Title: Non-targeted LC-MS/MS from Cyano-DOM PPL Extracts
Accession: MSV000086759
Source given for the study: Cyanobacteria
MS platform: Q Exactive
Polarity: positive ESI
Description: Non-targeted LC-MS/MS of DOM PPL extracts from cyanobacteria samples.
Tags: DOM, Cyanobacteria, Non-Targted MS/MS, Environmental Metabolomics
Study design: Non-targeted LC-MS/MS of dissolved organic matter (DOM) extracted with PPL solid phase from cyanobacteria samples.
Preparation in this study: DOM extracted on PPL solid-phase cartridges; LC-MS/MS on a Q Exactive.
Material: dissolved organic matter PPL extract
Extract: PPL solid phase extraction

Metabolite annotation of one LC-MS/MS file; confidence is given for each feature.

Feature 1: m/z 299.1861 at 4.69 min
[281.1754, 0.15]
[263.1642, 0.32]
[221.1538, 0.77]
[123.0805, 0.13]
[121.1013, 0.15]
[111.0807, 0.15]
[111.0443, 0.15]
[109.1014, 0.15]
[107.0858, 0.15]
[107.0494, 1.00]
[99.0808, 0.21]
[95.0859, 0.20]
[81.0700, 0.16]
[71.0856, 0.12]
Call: The ion is C16H27O5+. Confidence 0.99.
Peaks:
  71.0856 = C5H11+
  81.0700 = C6H9+
  95.0859 = C7H11+
  99.0808 = C6H11O+
  107.0494 = C7H7O+
  107.0858 = C8H11+
  109.1014 = C8H13+
  111.0443 = C6H7O2+
  111.0807 = C7H11O+
  121.1013 = C9H13+
  123.0805 = C8H11O+
  221.1538 = C14H21O2+ (loss of C2H6O3)
  263.1642 = C16H23O3+ (loss of 2 H2O)
  281.1754 = C16H25O4+ (loss of H2O)

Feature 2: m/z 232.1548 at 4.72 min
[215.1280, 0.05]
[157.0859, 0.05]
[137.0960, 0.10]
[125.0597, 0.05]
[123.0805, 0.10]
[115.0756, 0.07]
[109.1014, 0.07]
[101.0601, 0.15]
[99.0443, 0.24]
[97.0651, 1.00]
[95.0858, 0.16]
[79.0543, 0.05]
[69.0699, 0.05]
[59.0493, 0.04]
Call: The ion is C11H22NO4+. Confidence 1.00.
Peaks:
  69.0699 = C5H9+
  79.0543 = C6H7+
  95.0858 = C7H11+
  97.0651 = C6H9O+
  99.0443 = C5H7O2+
  101.0601 = C5H9O2+
  109.1014 = C8H13+
  115.0756 = C6H11O2+
  123.0805 = C8H11O+
  125.0597 = C7H9O2+
  137.0960 = C9H13O+ (loss of C2H9NO3)
  157.0859 = C8H13O3+ (loss of C3H9NO)
  215.1280 = C11H19O4+ (loss of NH3)

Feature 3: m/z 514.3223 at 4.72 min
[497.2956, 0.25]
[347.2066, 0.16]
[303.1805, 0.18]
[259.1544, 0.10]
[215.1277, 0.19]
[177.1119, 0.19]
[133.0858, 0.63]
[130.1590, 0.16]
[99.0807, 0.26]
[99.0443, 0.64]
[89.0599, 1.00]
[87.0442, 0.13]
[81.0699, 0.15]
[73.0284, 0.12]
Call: C23H48NO11+; most likely C23H44O11 as [M+NH4]+. No structure assigned. Confidence 0.94.
Peaks:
  73.0284 = C3H5O2+
  81.0699 = C6H9+
  87.0442 = C4H7O2+
  89.0599 = C4H9O2+
  99.0443 = C5H7O2+
  99.0807 = C6H11O+
  133.0858 = C6H13O3+
  177.1119 = C8H17O4+
  215.1277 = C11H19O4+
  259.1544 = C13H23O5+
  497.2956 = C23H45O11+ (loss of NH3)

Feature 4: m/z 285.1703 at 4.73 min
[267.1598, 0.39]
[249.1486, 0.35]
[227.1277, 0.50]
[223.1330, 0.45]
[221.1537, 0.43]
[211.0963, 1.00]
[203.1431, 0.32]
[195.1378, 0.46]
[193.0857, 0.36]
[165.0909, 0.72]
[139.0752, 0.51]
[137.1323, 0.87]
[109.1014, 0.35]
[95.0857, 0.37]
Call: C15H25O5+; most likely C15H24O5 as [M+H]+. No structure assigned. Confidence 0.92.
Peaks:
  95.0857 = C7H11+
  109.1014 = C8H13+
  137.1323 = C10H17+
  139.0752 = C8H11O2+
  165.0909 = C10H13O2+
  195.1378 = C12H19O2+ (loss of C3H6O3)
  203.1431 = C14H19O+ (loss of CH6O4)
  211.0963 = C11H15O4+ (loss of C4H10O)
  221.1537 = C14H21O2+ (loss of CH2O2 + H2O)
  223.1330 = C13H19O3+ (loss of C2H6O2)
  227.1277 = C12H19O4+ (loss of C3H6O)
  249.1486 = C15H21O3+ (loss of 2 H2O)
  267.1598 = C15H23O4+ (loss of H2O)

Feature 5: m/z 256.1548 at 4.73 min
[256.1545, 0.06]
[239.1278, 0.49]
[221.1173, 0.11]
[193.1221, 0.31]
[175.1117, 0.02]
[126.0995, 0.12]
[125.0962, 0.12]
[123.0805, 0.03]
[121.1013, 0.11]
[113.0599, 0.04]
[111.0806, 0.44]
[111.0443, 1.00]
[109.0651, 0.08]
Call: The ion is C13H22NO4+. Confidence 1.00.
Peaks:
  109.0651 = C7H9O+
  111.0443 = C6H7O2+
  111.0806 = C7H11O+
  113.0599 = C6H9O2+
  121.1013 = C9H13+
  125.0962 = C8H13O+
  193.1221 = C12H17O2+ (loss of CH5NO2)
  221.1173 = C13H17O3+ (loss of H2O + NH3)
  239.1278 = C13H19O4+ (loss of NH3)
  256.1545 = C13H22NO4+ precursor

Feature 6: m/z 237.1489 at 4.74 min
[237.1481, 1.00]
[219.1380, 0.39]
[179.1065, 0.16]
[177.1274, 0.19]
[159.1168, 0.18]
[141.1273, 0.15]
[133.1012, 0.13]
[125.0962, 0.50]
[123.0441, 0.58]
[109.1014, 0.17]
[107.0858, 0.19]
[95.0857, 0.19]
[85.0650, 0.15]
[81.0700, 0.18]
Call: The ion is C14H21O3+. Confidence 1.00.
Peaks:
  81.0700 = C6H9+
  85.0650 = C5H9O+
  95.0857 = C7H11+
  107.0858 = C8H11+
  109.1014 = C8H13+
  123.0441 = C7H7O2+
  125.0962 = C8H13O+
  133.1012 = C10H13+
  141.1273 = C9H17O+ (loss of C5H4O2)
  159.1168 = C12H15+ (loss of C2H6O3)
  177.1274 = C12H17O+ (loss of C2H4O2)
  179.1065 = C11H15O2+ (loss of C3H6O)
  219.1380 = C14H19O2+ (loss of H2O)
  237.1481 = C14H21O3+ precursor

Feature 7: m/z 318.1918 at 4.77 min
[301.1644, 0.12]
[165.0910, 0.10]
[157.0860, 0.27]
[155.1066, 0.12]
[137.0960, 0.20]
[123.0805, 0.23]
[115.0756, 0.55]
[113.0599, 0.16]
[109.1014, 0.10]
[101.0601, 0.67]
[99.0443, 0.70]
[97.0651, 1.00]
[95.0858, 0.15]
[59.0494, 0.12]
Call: The ion is C15H28NO6+. Confidence 0.98.
Peaks:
  59.0494 = C3H7O+
  95.0858 = C7H11+
  97.0651 = C6H9O+
  99.0443 = C5H7O2+
  101.0601 = C5H9O2+
  109.1014 = C8H13+
  113.0599 = C6H9O2+
  115.0756 = C6H11O2+
  123.0805 = C8H11O+
  137.0960 = C9H13O+
  155.1066 = C9H15O2+
  157.0860 = C8H13O3+
  165.0910 = C10H13O2+
  301.1644 = C15H25O6+ (loss of NH3)

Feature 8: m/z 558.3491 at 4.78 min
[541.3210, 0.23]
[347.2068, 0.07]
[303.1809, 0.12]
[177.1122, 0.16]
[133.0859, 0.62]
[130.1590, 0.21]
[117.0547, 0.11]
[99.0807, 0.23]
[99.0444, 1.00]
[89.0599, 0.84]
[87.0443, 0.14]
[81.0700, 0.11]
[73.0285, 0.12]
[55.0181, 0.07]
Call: The ion is C25H52NO12+. Confidence 1.00.
Peaks:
  55.0181 = C3H3O+
  73.0285 = C3H5O2+
  81.0700 = C6H9+
  87.0443 = C4H7O2+
  89.0599 = C4H9O2+
  99.0444 = C5H7O2+
  99.0807 = C6H11O+
  117.0547 = C5H9O3+
  133.0859 = C6H13O3+
  177.1122 = C8H17O4+
  303.1809 = C15H27O6+
  541.3210 = C25H49O12+ (loss of NH3)

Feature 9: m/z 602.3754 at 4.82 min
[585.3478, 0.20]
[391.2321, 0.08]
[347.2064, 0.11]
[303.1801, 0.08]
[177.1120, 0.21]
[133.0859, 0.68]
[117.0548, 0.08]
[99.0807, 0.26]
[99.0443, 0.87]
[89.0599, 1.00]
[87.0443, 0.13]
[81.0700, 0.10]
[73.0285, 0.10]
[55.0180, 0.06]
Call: C27H56NO13+; most likely C27H52O13 as [M+NH4]+. No structure assigned. Confidence 0.99.
Peaks:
  55.0180 = C3H3O+
  73.0285 = C3H5O2+
  81.0700 = C6H9+
  87.0443 = C4H7O2+
  89.0599 = C4H9O2+
  99.0443 = C5H7O2+
  99.0807 = C6H11O+
  117.0548 = C5H9O3+
  133.0859 = C6H13O3+
  177.1120 = C8H17O4+
  303.1801 = C15H27O6+
  585.3478 = C27H53O13+ (loss of NH3)

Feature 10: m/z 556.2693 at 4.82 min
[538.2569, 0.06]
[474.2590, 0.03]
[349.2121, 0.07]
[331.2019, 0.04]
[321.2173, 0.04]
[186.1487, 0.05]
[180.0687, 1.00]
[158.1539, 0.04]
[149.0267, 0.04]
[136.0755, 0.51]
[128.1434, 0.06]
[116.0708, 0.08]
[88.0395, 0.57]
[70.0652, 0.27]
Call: C26H42N3O8S+; most likely C26H41N3O8S as [M+H]+. No structure assigned. Class: Peptidomimetics. Confidence 0.99.
Ranked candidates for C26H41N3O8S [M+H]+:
  CCCCCCCC(NC=O)C(O)C(=O)NC(Cc1ccc(O)cc1)C(=O)N(C)C(CC[S+](C)[O-])C(=O)O (in silico): 14%
  not listed: 86%
Peaks:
  70.0652 = C4H8N+
  88.0395 = C3H6NO2+
  116.0708 = C5H10NO2+
  128.1434 = C8H18N+
  136.0755 = C8H10NO+
  180.0687 = C6H14NO3S+
  186.1487 = C10H20NO2+
  321.2173 = C18H29N2O3+
  349.2121 = C19H29N2O4+
  538.2569 = C26H40N3O7S+ (loss of H2O)

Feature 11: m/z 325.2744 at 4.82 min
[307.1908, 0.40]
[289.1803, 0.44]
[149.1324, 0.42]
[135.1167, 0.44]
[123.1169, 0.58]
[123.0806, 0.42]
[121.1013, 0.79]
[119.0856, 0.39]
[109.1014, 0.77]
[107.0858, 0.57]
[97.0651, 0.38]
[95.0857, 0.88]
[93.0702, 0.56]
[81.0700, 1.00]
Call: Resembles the [M+H]+ spectrum of Chaulmoogric Acid (O=C(O)CCCCCCCCCCCCC1C=CCC1, m/z 281.2475); the precursor differs by +C2H4O. Ion C20H37O3+, neutral C20H36O3. Treat the relationship as a lead only.
Peaks:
  81.0700 = C6H9+
  93.0702 = C7H9+
  95.0857 = C7H11+
  97.0651 = C6H9O+
  107.0858 = C8H11+
  109.1014 = C8H13+
  119.0856 = C9H11+
  121.1013 = C9H13+
  123.0806 = C8H11O+
  123.1169 = C9H15+
  135.1167 = C10H15+
  149.1324 = C11H17+

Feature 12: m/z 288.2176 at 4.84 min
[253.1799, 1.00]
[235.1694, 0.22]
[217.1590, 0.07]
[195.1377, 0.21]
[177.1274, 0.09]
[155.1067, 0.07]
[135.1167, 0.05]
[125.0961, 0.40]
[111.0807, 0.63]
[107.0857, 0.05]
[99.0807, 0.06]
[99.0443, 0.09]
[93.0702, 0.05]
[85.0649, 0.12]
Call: C15H30NO4+; most likely C15H26O4 as [M+NH4]+. No structure assigned. Confidence 0.99.
Peaks:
  85.0649 = C5H9O+
  93.0702 = C7H9+
  99.0443 = C5H7O2+
  99.0807 = C6H11O+
  107.0857 = C8H11+
  111.0807 = C7H11O+
  125.0961 = C8H13O+
  135.1167 = C10H15+
  155.1067 = C9H15O2+
  177.1274 = C12H17O+
  195.1377 = C12H19O2+ (loss of C3H11NO2)
  217.1590 = C15H21O+ (loss of H9NO3)
  235.1694 = C15H23O2+ (loss of 2 H2O + NH3)
  253.1799 = C15H25O3+ (loss of H2O + NH3)

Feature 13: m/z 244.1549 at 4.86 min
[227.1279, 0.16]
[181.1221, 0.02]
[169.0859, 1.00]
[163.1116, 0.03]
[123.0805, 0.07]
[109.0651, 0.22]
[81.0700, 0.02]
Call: The ion is C12H22NO4+. Confidence 1.00.
Peaks:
  109.0651 = C7H9O+
  123.0805 = C8H11O+
  169.0859 = C9H13O3+ (loss of C3H9NO)
  227.1279 = C12H19O4+ (loss of NH3)

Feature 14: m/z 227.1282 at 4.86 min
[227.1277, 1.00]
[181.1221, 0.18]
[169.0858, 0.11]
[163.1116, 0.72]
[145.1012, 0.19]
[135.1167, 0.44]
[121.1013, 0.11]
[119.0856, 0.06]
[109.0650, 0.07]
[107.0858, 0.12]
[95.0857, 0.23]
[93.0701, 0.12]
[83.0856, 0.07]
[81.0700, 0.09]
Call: The ion is C12H19O4+. Confidence 1.00.
Peaks:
  81.0700 = C6H9+
  83.0856 = C6H11+
  93.0701 = C7H9+
  95.0857 = C7H11+
  107.0858 = C8H11+
  109.0650 = C7H9O+
  119.0856 = C9H11+
  121.1013 = C9H13+
  135.1167 = C10H15+ (loss of C2H4O4)
  145.1012 = C11H13+ (loss of CH6O4)
  163.1116 = C11H15O+ (loss of CH2O2 + H2O)
  169.0858 = C9H13O3+ (loss of C3H6O)
  181.1221 = C11H17O2+ (loss of CH2O2)
  227.1277 = C12H19O4+ precursor

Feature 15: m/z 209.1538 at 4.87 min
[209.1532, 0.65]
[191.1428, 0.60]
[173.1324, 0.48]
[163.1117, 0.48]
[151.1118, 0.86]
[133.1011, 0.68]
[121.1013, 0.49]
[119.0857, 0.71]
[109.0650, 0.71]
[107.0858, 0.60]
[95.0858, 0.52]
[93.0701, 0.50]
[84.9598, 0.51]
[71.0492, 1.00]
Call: The ion is C13H21O2+. Confidence 1.00.
Peaks:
  71.0492 = C4H7O+
  93.0701 = C7H9+
  95.0858 = C7H11+
  107.0858 = C8H11+
  109.0650 = C7H9O+
  119.0857 = C9H11+ (loss of C4H10O2)
  121.1013 = C9H13+ (loss of C4H8O2)
  133.1011 = C10H13+ (loss of C3H8O2)
  151.1118 = C10H15O+ (loss of C3H6O)
  163.1117 = C11H15O+ (loss of C2H6O)
  173.1324 = C13H17+ (loss of 2 H2O)
  191.1428 = C13H19O+ (loss of H2O)
  209.1532 = C13H21O2+ precursor

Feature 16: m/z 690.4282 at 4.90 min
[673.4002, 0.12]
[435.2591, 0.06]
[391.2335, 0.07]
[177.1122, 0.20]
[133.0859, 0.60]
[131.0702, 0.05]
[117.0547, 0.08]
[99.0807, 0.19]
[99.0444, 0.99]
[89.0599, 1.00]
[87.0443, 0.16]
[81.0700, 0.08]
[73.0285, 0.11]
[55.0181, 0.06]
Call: C31H64NO15+; most likely C31H60O15 as [M+NH4]+. No structure assigned. Class: Organooxygen compounds. Confidence 0.98.
Ranked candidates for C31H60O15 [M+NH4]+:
  C#CCOCCOCCOCCOCCOCCOCCOCCOCCOCCOCCOCCOCCOCCOCCO: 19%
  C=CC(=O)OCCOCCOCCOCCOCCOCCOCCOCCOCCOCCOCCOCCOCCOCC: 6%
  not listed: 75%
Peaks:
  55.0181 = C3H3O+
  73.0285 = C3H5O2+
  81.0700 = C6H9+
  87.0443 = C4H7O2+
  89.0599 = C4H9O2+
  99.0444 = C5H7O2+
  99.0807 = C6H11O+
  117.0547 = C5H9O3+
  131.0702 = C6H11O3+
  133.0859 = C6H13O3+
  177.1122 = C8H17O4+
  673.4002 = C31H61O15+ (loss of NH3)

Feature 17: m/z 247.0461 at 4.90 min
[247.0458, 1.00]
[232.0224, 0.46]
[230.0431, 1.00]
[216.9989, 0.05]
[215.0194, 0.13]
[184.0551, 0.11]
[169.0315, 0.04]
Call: C10H15O3S2+; most likely C10H14O3S2 as [M+H]+. No structure assigned. Class: Benzene and substituted derivatives. Confidence 0.96.
Ranked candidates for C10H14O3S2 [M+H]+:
  COc1cc([S+](C)[O-])c(OC)cc1SC (in silico): 22%
  not listed: 78%
Peaks:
  184.0551 = C9H12O2S+•
  215.0194 = C9H11O2S2+ (loss of CH4O)
  216.9989 = C8H9O3S2+ (loss of C2H6)
  230.0431 = C10H14O2S2+•
  232.0224 = C9H12O3S2+•
  247.0458 = C10H15O3S2+ precursor

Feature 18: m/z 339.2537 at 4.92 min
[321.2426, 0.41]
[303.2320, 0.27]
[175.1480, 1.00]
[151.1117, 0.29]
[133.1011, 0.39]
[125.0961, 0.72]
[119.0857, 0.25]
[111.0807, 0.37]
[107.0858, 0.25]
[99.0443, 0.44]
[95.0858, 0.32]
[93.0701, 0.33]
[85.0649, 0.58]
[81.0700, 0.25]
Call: The ion is C20H35O4+. Confidence 0.99.
Peaks:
  81.0700 = C6H9+
  85.0649 = C5H9O+
  93.0701 = C7H9+
  95.0858 = C7H11+
  99.0443 = C5H7O2+
  107.0858 = C8H11+
  111.0807 = C7H11O+
  119.0857 = C9H11+
  125.0961 = C8H13O+
  133.1011 = C10H13+
  151.1117 = C10H15O+
  175.1480 = C13H19+
  303.2320 = C20H31O2+ (loss of 2 H2O)
  321.2426 = C20H33O3+ (loss of H2O)

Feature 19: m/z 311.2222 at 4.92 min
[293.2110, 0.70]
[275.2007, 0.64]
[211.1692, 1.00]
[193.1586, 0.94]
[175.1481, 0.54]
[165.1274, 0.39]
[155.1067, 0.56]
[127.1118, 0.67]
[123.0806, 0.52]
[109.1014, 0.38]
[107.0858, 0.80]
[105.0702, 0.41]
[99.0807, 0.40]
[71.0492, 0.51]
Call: The ion is C18H31O4+. Confidence 0.99.
Peaks:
  71.0492 = C4H7O+
  99.0807 = C6H11O+
  105.0702 = C8H9+
  107.0858 = C8H11+
  109.1014 = C8H13+
  123.0806 = C8H11O+
  127.1118 = C8H15O+
  155.1067 = C9H15O2+
  165.1274 = C11H17O+
  175.1481 = C13H19+
  193.1586 = C13H21O+
  211.1692 = C13H23O2+
  275.2007 = C18H27O2+ (loss of 2 H2O)
  293.2110 = C18H29O3+ (loss of H2O)

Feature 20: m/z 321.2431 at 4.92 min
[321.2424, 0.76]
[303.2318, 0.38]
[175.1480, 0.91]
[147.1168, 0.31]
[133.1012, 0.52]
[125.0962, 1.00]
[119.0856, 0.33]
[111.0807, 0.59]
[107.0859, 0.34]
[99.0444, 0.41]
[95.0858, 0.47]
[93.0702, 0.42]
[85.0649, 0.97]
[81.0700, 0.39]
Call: The ion is C20H33O3+. Confidence 1.00.
Peaks:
  81.0700 = C6H9+
  85.0649 = C5H9O+
  93.0702 = C7H9+
  95.0858 = C7H11+
  99.0444 = C5H7O2+
  107.0859 = C8H11+
  111.0807 = C7H11O+
  119.0856 = C9H11+
  125.0962 = C8H13O+
  133.1012 = C10H13+
  147.1168 = C11H15+
  175.1480 = C13H19+
  303.2318 = C20H31O2+ (loss of H2O)
  321.2424 = C20H33O3+ precursor
